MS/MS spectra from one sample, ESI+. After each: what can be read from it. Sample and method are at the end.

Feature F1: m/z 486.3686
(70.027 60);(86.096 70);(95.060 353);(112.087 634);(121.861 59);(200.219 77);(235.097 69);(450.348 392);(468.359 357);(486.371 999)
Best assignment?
Ion C29H48N3O3+, likely [M+H]+ of C29H47N3O3; structure open. Class: Steroids and steroid derivatives. RT = 278 s.
Peaks:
486.371 = C29H48N3O3+ precursor
468.359 = C29H46N3O2+ loss of H2O
450.348 = C29H44N3O+ loss of 2 H2O
112.087 = C5H10N3+
95.060 = C5H7N2+
86.096 = C5H12N+
Candidates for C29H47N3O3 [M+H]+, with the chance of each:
CC(CCC(=O)NCCc1cnc[nH]1)C1CCC2C3CC(O)C4CC(O)CCC4(C)C3CCC12C (in silico) (10%)
other (90%)

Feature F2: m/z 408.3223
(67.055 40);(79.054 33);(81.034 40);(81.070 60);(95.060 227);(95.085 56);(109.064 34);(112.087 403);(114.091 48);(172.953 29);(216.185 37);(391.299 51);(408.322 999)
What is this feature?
Ion C23H42N3O3+, likely [M+H]+ of C23H41N3O3; structure open. Class: Fatty Acyls. RT = 229 s.
Peaks:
408.322 = C23H42N3O3+ precursor
112.087 = C5H10N3+
109.064 = C7H9O+
95.085 = C7H11+
95.060 = C5H7N2+
81.070 = C6H9+
81.034 = C5H5O+
79.054 = C6H7+
67.055 = C5H7+
Candidates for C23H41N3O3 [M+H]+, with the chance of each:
O=C(O)CCCCCCCCCCCCCCCCC(=O)NCCc1cnc[nH]1 (in silico) (11%)
CCCCCCCCCCCCCCCCC(=O)NC(Cc1ncc[nH]1)C(=O)O (9%)
2-(heptadecanoylamino)-3-(1H-imidazol-5-yl)propanoic acid, CCCCCCCCCCCCCCCCC(=O)NC(Cc1cnc[nH]1)C(=O)O (in silico) (3%)
other (77%)

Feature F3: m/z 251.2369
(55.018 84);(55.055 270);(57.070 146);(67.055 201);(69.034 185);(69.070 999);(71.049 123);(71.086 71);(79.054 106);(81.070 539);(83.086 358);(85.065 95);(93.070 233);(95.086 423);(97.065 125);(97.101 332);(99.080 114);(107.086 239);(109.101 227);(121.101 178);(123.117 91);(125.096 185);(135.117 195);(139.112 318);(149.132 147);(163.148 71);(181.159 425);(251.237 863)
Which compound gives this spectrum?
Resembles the [M+H-H2O]+ spectrum of FA 16:1 (m/z 237.2213); the precursor differs by +CH2. 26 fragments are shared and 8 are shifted. Ion formula C17H31O+. Reads as one more CH2 (methylated form or homolog). The scaffold is a hypothesis. RT = 297 s.
Peaks:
251.237 = C17H31O+ precursor
181.159 = C12H21O+ loss of C5H10
163.148 = C12H19+ loss of C5H12O
139.112 = C9H15O+
125.096 = C8H13O+
109.101 = C8H13+
107.086 = C8H11+
99.080 = C6H11O+
97.101 = C7H13+
97.065 = C6H9O+
95.086 = C7H11+
93.070 = C7H9+
85.065 = C5H9O+
83.086 = C6H11+
81.070 = C6H9+
79.054 = C6H7+
71.086 = C5H11+
71.049 = C4H7O+
69.070 = C5H9+
67.055 = C5H7+
57.070 = C4H9+
55.055 = C4H7+

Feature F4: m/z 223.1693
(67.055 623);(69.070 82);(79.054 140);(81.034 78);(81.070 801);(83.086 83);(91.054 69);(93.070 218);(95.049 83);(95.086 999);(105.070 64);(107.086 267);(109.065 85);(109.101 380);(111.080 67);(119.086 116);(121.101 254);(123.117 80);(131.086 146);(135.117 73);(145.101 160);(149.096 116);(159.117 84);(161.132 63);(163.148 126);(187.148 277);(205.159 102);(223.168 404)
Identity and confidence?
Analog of b-Caryophyllene oxide (C=C1CCC2OC2(C)CCC2C1CC2(C)C); mass difference +1.9793, +O -CH2. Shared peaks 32, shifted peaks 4. So [M+H]+ of C14H22O2. Treat the relationship as a lead only. RT = 289 s.
Peaks:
223.168 = C14H23O2+ precursor
205.159 = C14H21O+ loss of H2O
163.148 = C12H19+ loss of C2H4O2
161.132 = C12H17+ loss of C2H6O2
149.096 = C10H13O+ loss of C4H10O
119.086 = C9H11+
111.080 = C7H11O+
109.101 = C8H13+
109.065 = C7H9O+
107.086 = C8H11+
105.070 = C8H9+
95.086 = C7H11+
95.049 = C6H7O+
93.070 = C7H9+
91.054 = C7H7+
83.086 = C6H11+
81.070 = C6H9+
81.034 = C5H5O+
79.054 = C6H7+
69.070 = C5H9+
67.055 = C5H7+

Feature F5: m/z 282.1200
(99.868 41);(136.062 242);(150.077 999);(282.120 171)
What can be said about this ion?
The ion is C11H16N5O4+. RT = 28 s.
Peaks:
282.120 = C11H16N5O4+ precursor
150.077 = C6H8N5+
136.062 = C5H6N5+

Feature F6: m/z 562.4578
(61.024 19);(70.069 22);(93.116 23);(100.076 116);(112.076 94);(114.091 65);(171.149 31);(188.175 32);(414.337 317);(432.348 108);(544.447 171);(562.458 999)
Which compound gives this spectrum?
Ion C33H60N3O4+, likely [M+H]+ of C33H59N3O4; structure open. Class: Steroids and steroid derivatives. RT = 248 s.
Peaks:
562.458 = C33H60N3O4+ precursor
544.447 = C33H58N3O3+ loss of H2O
432.348 = C27H46NO3+
414.337 = C27H44NO2+
188.175 = C9H22N3O+
171.149 = C9H19N2O+
114.091 = C6H12NO+
112.076 = C6H10NO+
100.076 = C5H10NO+
Candidates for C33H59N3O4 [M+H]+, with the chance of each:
CC(=O)NCCCCNCCCNC(=O)CCC(C)C1CCC2C3CCC4CC(O)CCC4(C)C3CC(O)C12C (30%)
CC(=O)NCCCCNCCCNC(=O)CCC(C)C1CCC2C3CC(O)C4CC(O)CCC4(C)C3CCC12C (13%)
N-acetyl-spermidine-CDCA, CC(=O)NCCCCNCCCNC(=O)CCC(C)C1CCC2C3C(O)CC4CC(O)CCC4(C)C3CCC12C (12%)
other (45%)

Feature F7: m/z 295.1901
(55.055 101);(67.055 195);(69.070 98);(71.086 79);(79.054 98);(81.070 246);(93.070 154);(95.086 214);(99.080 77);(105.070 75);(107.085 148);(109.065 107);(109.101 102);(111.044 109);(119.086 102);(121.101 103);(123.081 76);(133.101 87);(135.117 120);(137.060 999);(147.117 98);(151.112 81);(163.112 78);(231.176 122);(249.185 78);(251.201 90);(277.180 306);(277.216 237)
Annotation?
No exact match. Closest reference: FA 18:2;O3 ([M+H-2H2O]+ 293.2111), shifted by +1.9793 (+O -CH2). 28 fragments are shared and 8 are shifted. That gives C17H27O4+. Treat the relationship as a lead only. RT = 304 s.
Peaks:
277.180 = C17H25O3+ loss of H2O
249.185 = C16H25O2+ loss of CH2O2
163.112 = C11H15O+
151.112 = C10H15O+
137.060 = C8H9O2+
123.081 = C8H11O+
119.086 = C9H11+
111.044 = C6H7O2+
109.101 = C8H13+
109.065 = C7H9O+
107.085 = C8H11+
105.070 = C8H9+
99.080 = C6H11O+
95.086 = C7H11+
93.070 = C7H9+
81.070 = C6H9+
79.054 = C6H7+
69.070 = C5H9+
67.055 = C5H7+
55.055 = C4H7+

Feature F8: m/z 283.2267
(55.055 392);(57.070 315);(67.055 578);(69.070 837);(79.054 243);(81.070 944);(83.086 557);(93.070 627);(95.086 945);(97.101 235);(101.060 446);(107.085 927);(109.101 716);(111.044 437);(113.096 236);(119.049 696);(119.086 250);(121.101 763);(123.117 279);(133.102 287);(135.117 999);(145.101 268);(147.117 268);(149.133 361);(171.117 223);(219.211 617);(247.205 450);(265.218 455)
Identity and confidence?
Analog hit: FA 18:2;O | [M+H]+ | delta -14.0157 | -CH2. (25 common, 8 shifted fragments) Formula C17H30O3, [M+H]+. Treat the relationship as a lead only. RT = 298 s.
Peaks:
247.205 = C17H27O+ loss of 2 H2O
119.086 = C9H11+
109.101 = C8H13+
107.085 = C8H11+
97.101 = C7H13+
95.086 = C7H11+
93.070 = C7H9+
83.086 = C6H11+
81.070 = C6H9+
79.054 = C6H7+
69.070 = C5H9+
67.055 = C5H7+
57.070 = C4H9+
55.055 = C4H7+

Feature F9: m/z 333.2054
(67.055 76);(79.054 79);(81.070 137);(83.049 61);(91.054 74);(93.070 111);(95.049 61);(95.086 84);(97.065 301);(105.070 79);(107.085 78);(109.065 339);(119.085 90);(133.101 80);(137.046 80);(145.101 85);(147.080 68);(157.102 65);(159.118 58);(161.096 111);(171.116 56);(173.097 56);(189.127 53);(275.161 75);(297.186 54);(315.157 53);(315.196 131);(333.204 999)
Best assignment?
Unassigned. RT = 246 s

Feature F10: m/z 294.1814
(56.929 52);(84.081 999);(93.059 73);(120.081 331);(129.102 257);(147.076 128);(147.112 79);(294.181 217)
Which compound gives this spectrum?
The ion is C15H24N3O3+. Class: Carboxylic acids and derivatives. RT = 29 s.
Peaks:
294.181 = C15H24N3O3+ precursor
147.076 = C5H11N2O3+
129.102 = C6H13N2O+
120.081 = C8H10N+
84.081 = C5H10N+

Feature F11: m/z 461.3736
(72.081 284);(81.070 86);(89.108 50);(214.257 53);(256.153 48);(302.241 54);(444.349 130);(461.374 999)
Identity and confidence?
The ion is C28H49N2O3+. RT = 258 s.
Peaks:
461.374 = C28H49N2O3+ precursor
89.108 = C4H13N2+
81.070 = C6H9+
72.081 = C4H10N+

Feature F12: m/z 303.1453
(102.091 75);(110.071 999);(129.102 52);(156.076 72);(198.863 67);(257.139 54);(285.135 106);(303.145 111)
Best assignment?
Ion C15H19N4O3+, likely [M+H]+ of C15H18N4O3; structure open. Class: Carboxylic acids and derivatives. RT = 29 s.
Peaks:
303.145 = C15H19N4O3+ precursor
285.135 = C15H17N4O2+ loss of H2O
257.139 = C14H17N4O+ loss of CH2O2
156.076 = C6H10N3O2+
129.102 = C6H13N2O+
110.071 = C5H8N3+
102.091 = C5H12NO+
Candidates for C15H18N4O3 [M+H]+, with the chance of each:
Histidinyl-Phenylalanine, NC(Cc1cnc[nH]1)C(=O)NC(Cc1ccccc1)C(=O)O (18%)
Phe-his, NC(Cc1ccccc1)C(=O)NC(Cc1cnc[nH]1)C(=O)O (4%)
other (78%)

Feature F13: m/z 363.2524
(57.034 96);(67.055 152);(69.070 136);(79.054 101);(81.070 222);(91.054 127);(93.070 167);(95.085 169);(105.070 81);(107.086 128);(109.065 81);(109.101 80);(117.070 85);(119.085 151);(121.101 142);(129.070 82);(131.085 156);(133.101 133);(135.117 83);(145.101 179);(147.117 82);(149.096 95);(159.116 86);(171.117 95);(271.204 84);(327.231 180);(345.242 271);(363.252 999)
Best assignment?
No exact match. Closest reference: FA 18:4;O ([M+H-H2O]+ 275.2006), shifted by +88.0524 (+C4H8O2). 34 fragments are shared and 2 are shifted. Ion formula C22H35O4+. The link is tentative. RT = 300 s.
Peaks:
363.252 = C22H35O4+ precursor
345.242 = C22H33O3+ loss of H2O
171.117 = C13H15+
149.096 = C10H13O+
119.085 = C9H11+
117.070 = C9H9+
109.101 = C8H13+
109.065 = C7H9O+
107.086 = C8H11+
105.070 = C8H9+
95.085 = C7H11+
93.070 = C7H9+
91.054 = C7H7+
81.070 = C6H9+
79.054 = C6H7+
69.070 = C5H9+
67.055 = C5H7+
57.034 = C3H5O+

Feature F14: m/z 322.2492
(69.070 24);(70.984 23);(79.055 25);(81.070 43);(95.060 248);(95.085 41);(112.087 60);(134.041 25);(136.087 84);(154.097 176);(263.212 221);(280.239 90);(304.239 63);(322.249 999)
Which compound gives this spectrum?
The ion is C18H32N3O2+. RT = 234 s.
Peaks:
322.249 = C18H32N3O2+ precursor
304.239 = C18H30N3O+ loss of H2O
280.239 = C16H30N3O+ loss of C2H2O
263.212 = C16H27N2O+ loss of C2H5NO
154.097 = C7H12N3O+
136.087 = C7H10N3+
112.087 = C5H10N3+
95.085 = C7H11+
95.060 = C5H7N2+
81.070 = C6H9+
79.055 = C6H7+
69.070 = C5H9+

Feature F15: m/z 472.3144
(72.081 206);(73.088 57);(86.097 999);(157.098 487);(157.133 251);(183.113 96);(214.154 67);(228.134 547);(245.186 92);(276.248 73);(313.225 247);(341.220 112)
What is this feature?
Ion C22H42N5O6+, likely [M+H]+ of C22H41N5O6; structure open. RT = 179 s.
Peaks:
245.186 = C12H25N2O3+
228.134 = C10H18N3O3+
183.113 = C9H15N2O2+
157.133 = C8H17N2O+
157.098 = C7H13N2O2+
86.097 = C5H12N+
72.081 = C4H10N+

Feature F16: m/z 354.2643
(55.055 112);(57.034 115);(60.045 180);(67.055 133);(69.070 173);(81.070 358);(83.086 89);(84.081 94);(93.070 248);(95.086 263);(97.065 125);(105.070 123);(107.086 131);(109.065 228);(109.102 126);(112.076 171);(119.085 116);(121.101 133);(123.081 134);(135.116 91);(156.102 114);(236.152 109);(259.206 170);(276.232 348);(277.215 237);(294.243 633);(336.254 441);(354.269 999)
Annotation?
No confident match or formula. RT = 277 s

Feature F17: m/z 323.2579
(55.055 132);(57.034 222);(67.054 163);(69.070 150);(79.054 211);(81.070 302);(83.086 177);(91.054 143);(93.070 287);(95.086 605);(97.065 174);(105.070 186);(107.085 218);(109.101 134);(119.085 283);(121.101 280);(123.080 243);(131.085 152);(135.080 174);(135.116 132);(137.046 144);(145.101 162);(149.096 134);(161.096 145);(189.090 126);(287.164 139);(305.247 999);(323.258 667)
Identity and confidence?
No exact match. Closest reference: FA 18:2;O3 ([M+H-2H2O]+ 293.2111), shifted by +30.0470 (+C2H6). 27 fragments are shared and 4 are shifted. Ion formula C20H35O3+. Treat the relationship as a lead only. RT = 283 s.
Peaks:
323.258 = C20H35O3+ precursor
305.247 = C20H33O2+ loss of H2O
149.096 = C10H13O+
135.080 = C9H11O+
123.080 = C8H11O+
119.085 = C9H11+
109.101 = C8H13+
107.085 = C8H11+
105.070 = C8H9+
97.065 = C6H9O+
95.086 = C7H11+
93.070 = C7H9+
91.054 = C7H7+
83.086 = C6H11+
81.070 = C6H9+
79.054 = C6H7+
69.070 = C5H9+
67.054 = C5H7+
55.055 = C4H7+

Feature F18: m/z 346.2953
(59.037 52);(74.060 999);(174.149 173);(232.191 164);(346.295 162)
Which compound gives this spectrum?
Tentative composition C19H40NO4+. RT = 236 s.
Peaks:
346.295 = C19H40NO4+ precursor
232.191 = C12H26NO3+
174.149 = C9H20NO2+
74.060 = C3H8NO+

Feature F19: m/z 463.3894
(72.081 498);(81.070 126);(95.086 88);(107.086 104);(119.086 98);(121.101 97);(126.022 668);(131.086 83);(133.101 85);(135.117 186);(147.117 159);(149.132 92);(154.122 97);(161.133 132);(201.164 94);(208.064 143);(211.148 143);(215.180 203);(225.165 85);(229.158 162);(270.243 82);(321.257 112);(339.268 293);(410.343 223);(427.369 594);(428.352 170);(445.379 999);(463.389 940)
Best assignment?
Ion C28H51N2O3+, likely [M+H]+ of C28H50N2O3; structure open. Class: Steroids and steroid derivatives. RT = 253 s.
Peaks:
463.389 = C28H51N2O3+ precursor
445.379 = C28H49N2O2+ loss of H2O
428.352 = C28H46NO2+ loss of H2O + NH3
427.369 = C28H47N2O+ loss of 2 H2O
270.243 = C16H32NO2+
229.158 = C16H21O+
225.165 = C17H21+
215.180 = C16H23+
211.148 = C16H19+
201.164 = C15H21+
161.133 = C12H17+
154.122 = C9H16NO+
119.086 = C9H11+
107.086 = C8H11+
95.086 = C7H11+
81.070 = C6H9+
72.081 = C4H10N+

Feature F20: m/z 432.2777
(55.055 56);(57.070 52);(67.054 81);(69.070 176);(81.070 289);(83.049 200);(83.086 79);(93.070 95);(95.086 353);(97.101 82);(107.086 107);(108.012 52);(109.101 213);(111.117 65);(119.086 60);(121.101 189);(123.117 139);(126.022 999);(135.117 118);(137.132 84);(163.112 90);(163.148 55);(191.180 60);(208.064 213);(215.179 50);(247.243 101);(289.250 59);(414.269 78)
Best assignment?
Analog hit: FA 18:2 amide of taurine | [M+H]+ | delta +44.0262 | +C2H4O. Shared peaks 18, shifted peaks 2. Likely C22H41NO5S, observed as [M+H]+. The scaffold is a hypothesis. RT = 275 s.
Peaks:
163.148 = C12H19+
163.112 = C11H15O+
137.132 = C10H17+
126.022 = C2H8NO3S+
119.086 = C9H11+
109.101 = C8H13+
108.012 = C2H6NO2S+
107.086 = C8H11+
97.101 = C7H13+
95.086 = C7H11+
93.070 = C7H9+
83.086 = C6H11+
81.070 = C6H9+
69.070 = C5H9+
67.054 = C5H7+
57.070 = C4H9+
55.055 = C4H7+

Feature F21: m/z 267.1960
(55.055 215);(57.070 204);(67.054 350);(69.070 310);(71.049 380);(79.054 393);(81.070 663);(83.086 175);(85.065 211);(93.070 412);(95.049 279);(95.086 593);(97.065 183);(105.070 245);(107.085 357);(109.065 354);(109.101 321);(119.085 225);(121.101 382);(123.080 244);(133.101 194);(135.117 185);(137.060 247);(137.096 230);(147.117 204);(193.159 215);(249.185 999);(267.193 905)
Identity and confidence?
No annotation. RT = 289 s

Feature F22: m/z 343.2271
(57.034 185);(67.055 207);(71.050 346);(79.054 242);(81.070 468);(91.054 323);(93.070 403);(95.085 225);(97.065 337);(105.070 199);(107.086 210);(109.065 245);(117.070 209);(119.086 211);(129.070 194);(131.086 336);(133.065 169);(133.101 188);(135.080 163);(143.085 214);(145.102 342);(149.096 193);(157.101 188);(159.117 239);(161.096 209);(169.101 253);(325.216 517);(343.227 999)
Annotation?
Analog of Medrysone (CC(=O)C1CCC2C3CC(C)C4=CC(=O)CCC4(C)C3C(O)CC12C); mass difference -2.0157, -H2. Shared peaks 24, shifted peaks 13. Likely C22H30O3, observed as [M+H]+. The scaffold is a hypothesis. RT = 261 s.
Peaks:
343.227 = C22H31O3+ precursor
325.216 = C22H29O2+ loss of H2O
169.101 = C13H13+
161.096 = C11H13O+
157.101 = C12H13+
149.096 = C10H13O+
143.085 = C11H11+
135.080 = C9H11O+
133.065 = C9H9O+
129.070 = C10H9+
119.086 = C9H11+
117.070 = C9H9+
109.065 = C7H9O+
107.086 = C8H11+
105.070 = C8H9+
97.065 = C6H9O+
95.085 = C7H11+
93.070 = C7H9+
91.054 = C7H7+
81.070 = C6H9+
79.054 = C6H7+
71.050 = C4H7O+
67.055 = C5H7+

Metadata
Source given for the study: environmental samples
Instrument: Q Exactive
Sample: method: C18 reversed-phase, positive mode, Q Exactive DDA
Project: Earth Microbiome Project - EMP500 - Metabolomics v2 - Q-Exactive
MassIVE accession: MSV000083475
